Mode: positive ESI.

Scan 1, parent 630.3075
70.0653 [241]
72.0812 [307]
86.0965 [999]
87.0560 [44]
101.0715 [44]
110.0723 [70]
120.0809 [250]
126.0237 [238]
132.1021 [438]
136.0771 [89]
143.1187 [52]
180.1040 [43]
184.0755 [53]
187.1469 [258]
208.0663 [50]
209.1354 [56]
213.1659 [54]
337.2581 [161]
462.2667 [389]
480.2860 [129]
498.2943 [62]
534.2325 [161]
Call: The ion is C26H52N3O10S2+. Another ion of the same compound would help confirm this. Confidence 0.93. It comes off at 3.3 min.
Peak formulas, by exact mass: 70.0653 = C4H8N+ | 72.0812 = C4H10N+ | 86.0965 = C5H12N+ | 87.0560 = C3H7N2O+ | 101.0715 = C4H9N2O+ | 110.0723 = C5H8N3+ | 120.0809 = C8H10N+ | 126.0237 = C5H6N2S+• | 132.1021 = C6H14NO2+ | 143.1187 = C7H15N2O+ | 180.1040 = C7H18NO2S+ | 187.1469 = C14H19+ | 209.1354 = C13H21S+ | 213.1659 = C13H25S+ | 498.2943 = C23H48NO6S2+ | 534.2325 = C23H40N3O7S2+

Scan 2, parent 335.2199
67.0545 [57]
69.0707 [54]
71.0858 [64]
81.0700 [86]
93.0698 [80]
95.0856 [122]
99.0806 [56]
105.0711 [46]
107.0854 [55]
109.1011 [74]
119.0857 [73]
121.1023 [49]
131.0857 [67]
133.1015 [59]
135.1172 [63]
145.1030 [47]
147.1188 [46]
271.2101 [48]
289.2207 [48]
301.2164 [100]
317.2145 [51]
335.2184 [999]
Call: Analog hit: FA 18:2;O3 | [M+H-2H2O]+ | delta +42.0106 | +C2H2O. 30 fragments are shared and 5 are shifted. Ion formula C20H31O4+. The formula is firmer than the structure. It comes off at 5.0 min.
Peak formulas, by exact mass: 67.0545 = C5H7+ | 69.0707 = C5H9+ | 81.0700 = C6H9+ | 93.0698 = C7H9+ | 95.0856 = C7H11+ | 105.0711 = C8H9+ | 107.0854 = C8H11+ | 109.1011 = C8H13+ | 119.0857 = C9H11+ | 121.1023 = C9H13+ | 131.0857 = C10H11+ | 133.1015 = C10H13+ | 135.1172 = C10H15+ | 335.2184 = C20H31O4+ precursor

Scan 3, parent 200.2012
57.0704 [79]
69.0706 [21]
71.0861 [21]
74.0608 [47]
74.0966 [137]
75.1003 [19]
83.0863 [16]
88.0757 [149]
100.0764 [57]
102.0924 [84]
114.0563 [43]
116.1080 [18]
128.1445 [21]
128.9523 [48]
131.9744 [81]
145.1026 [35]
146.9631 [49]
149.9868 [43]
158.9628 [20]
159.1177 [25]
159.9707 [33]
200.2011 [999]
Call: Likely formula C12H25NO ([M+H]+, ion C12H26NO+). Confidence 0.98. It comes off at 5.2 min.
Peak formulas, by exact mass: 57.0704 = C4H9+ | 69.0706 = C5H9+ | 71.0861 = C5H11+ | 74.0608 = C3H8NO+ | 74.0966 = C4H12N+ | 83.0863 = C6H11+ | 88.0757 = C4H10NO+ | 100.0764 = C5H10NO+ | 102.0924 = C5H12NO+ | 116.1080 = C6H14NO+ | 128.1445 = C8H18N+ | 200.2011 = C12H26NO+ precursor

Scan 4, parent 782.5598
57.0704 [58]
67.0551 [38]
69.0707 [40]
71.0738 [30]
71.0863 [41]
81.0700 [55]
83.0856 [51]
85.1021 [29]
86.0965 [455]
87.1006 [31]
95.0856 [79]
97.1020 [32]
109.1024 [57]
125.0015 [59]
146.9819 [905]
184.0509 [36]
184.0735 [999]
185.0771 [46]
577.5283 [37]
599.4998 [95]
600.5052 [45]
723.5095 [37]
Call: The ion is C42H82NNaO8P+. Confidence 0.95. It comes off at 7.8 min.
Peak formulas, by exact mass: 57.0704 = C4H9+ | 71.0863 = C5H11+ | 81.0700 = C6H9+ | 83.0856 = C6H11+ | 86.0965 = C5H12N+ | 95.0856 = C7H11+ | 109.1024 = C8H13+ | 146.9819 = C2H5NaO4P+

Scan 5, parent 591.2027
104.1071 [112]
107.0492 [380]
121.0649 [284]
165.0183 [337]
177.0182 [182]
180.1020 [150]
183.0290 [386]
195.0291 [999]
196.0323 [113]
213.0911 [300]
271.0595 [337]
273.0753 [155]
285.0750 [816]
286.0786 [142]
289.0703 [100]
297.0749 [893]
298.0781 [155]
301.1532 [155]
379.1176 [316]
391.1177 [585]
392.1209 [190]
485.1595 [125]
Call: Likely formula C36H30O8 ([M+H]+, ion C36H31O8+). Confidence 0.99. It comes off at 5.1 min.
Peak formulas, by exact mass: 107.0492 = C7H7O+ | 121.0649 = C8H9O+ | 165.0183 = C8H5O4+ | 177.0182 = C9H5O4+ | 183.0290 = C8H7O5+ | 195.0291 = C9H7O5+ | 213.0911 = C14H13O2+ | 271.0595 = C15H11O5+ | 273.0753 = C15H13O5+ | 285.0750 = C16H13O5+ | 289.0703 = C15H13O6+ | 297.0749 = C17H13O5+ | 379.1176 = C22H19O6+ | 391.1177 = C23H19O6+ | 485.1595 = C29H25O7+

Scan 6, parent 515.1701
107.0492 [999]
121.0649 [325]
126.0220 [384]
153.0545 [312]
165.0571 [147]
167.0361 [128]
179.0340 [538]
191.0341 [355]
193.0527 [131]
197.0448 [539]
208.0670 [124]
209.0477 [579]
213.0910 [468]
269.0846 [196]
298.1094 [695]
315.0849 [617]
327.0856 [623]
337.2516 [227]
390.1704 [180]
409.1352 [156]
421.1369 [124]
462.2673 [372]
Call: Likely formula C30H26O8 ([M+H]+, ion C30H27O8+). Confidence 0.90. It comes off at 4.7 min.
Peak formulas, by exact mass: 107.0492 = C7H7O+ | 121.0649 = C8H9O+ | 153.0545 = C8H9O3+ | 179.0340 = C9H7O4+ | 191.0341 = C10H7O4+ | 197.0448 = C9H9O5+ | 213.0910 = C14H13O2+ | 315.0849 = C17H15O6+ | 327.0856 = C18H15O6+

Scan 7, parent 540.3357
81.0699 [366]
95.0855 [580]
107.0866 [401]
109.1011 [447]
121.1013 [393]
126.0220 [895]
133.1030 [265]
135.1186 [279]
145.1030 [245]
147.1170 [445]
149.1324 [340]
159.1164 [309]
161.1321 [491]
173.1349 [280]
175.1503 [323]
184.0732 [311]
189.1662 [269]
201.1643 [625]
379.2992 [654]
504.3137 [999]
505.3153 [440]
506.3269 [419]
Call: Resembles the [M+H]+ spectrum of (((3b)-3-hydroxy-24-oxocholan-5-en-24-yl)amino)ethanesulfonic acid (CC(CCC(=O)NCCS(=O)(=O)O)C1CCC2C3CC=C4CC(O)CCC4(C)C3CCC12C, m/z 482.2935); the precursor differs by +C3H6O. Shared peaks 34, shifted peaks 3. Ion C29H50NO6S+, neutral C29H49NO6S. The scaffold is a hypothesis. It comes off at 4.7 min.
Peak formulas, by exact mass: 81.0699 = C6H9+ | 95.0855 = C7H11+ | 107.0866 = C8H11+ | 109.1011 = C8H13+ | 121.1013 = C9H13+ | 126.0220 = C2H8NO3S+ | 147.1170 = C11H15+ | 149.1324 = C11H17+ | 159.1164 = C12H15+ | 161.1321 = C12H17+ | 173.1349 = C10H21S+ | 175.1503 = C10H23S+ | 189.1662 = C11H25S+ | 201.1643 = C15H21+ | 379.2992 = C27H39O+

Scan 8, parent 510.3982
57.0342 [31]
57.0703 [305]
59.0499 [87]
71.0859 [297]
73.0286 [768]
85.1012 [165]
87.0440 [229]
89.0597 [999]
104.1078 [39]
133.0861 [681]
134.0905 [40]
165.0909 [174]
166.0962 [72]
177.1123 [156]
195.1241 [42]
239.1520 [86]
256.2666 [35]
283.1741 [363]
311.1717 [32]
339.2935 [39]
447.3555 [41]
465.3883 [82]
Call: Likely formula C26H52O8 ([M+NH4]+, ion C26H56NO8+). Likely class: Carboxylic acids and derivatives. Confidence 0.94. It comes off at 5.8 min.
Peak formulas, by exact mass: 57.0703 = C4H9+ | 59.0499 = C3H7O+ | 71.0859 = C5H11+ | 73.0286 = C3H5O2+ | 85.1012 = C6H13+ | 87.0440 = C4H7O2+ | 89.0597 = C4H9O2+ | 133.0861 = C6H13O3+ | 165.0909 = C10H13O2+ | 177.1123 = C8H17O4+ | 195.1241 = C8H19O5+ | 283.1741 = C12H27O7+
Ranked candidates for C26H52O8 [M+NH4]+: 5% CCCCCCCCCCCCCOCCOCCOCCOCCOCCOCCOC=O (in silico) | 5% CCCCCCCCCCCCCC(=O)OCCOCCOCCOCCOCCOCCO | 90% other

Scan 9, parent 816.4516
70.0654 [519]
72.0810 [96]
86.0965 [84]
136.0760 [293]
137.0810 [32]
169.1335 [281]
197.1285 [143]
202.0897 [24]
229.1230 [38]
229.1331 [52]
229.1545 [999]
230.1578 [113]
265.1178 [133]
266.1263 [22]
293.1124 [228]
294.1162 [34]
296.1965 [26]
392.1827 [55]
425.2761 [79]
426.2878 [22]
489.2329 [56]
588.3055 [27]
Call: Likely formula C40H61N7O11 ([M+H]+, ion C40H62N7O11+). Confidence 0.91. It comes off at 3.0 min.
Peak formulas, by exact mass: 70.0654 = C4H8N+ | 72.0810 = C4H10N+ | 86.0965 = C5H12N+ | 136.0760 = C8H10NO+ | 169.1335 = C9H17N2O+ | 197.1285 = C10H17N2O2+ | 229.1331 = C14H17N2O+ | 229.1545 = C11H21N2O3+ | 293.1124 = C14H17N2O5+

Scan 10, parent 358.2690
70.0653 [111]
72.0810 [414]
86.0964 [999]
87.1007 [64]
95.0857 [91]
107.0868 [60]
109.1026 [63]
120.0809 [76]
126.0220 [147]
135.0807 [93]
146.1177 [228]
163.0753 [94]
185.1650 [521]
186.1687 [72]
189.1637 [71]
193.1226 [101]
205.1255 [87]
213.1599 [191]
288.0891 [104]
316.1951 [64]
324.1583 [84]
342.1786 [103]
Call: Likely formula C18H35N3O4 ([M+H]+, ion C18H36N3O4+). Likely class: Polypeptides. Confidence 0.99. It comes off at 3.0 min.
Peak formulas, by exact mass: 70.0653 = C4H8N+ | 72.0810 = C4H10N+ | 86.0964 = C5H12N+ | 95.0857 = C7H11+ | 120.0809 = C8H10N+ | 135.0807 = C9H11O+ | 146.1177 = C7H16NO2+ | 163.0753 = C10H11O2+ | 185.1650 = C10H21N2O+ | 189.1637 = C14H21+ | 193.1226 = C12H17O2+ | 213.1599 = C11H21N2O2+

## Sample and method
Organism: Mus musculus
Mass spectrometer: Q-Exactive
Preparation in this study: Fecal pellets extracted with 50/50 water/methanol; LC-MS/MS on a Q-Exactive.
Extract: 50/50 water/methanol
Latitude and longitude as deposited: 32.84 N, 117.26 W
Medium: high-fat diet
Treatment: intermittent hypoxia (IHH)
Setting: In chamber
Time: collection 4
Material: feces
Cage: 6
Dose: 6 weeks
Genotype: LDLR knockout
Data set: Mouse Fecal Metabolites
Tags: Mouse, Fecal, Feces
MassIVE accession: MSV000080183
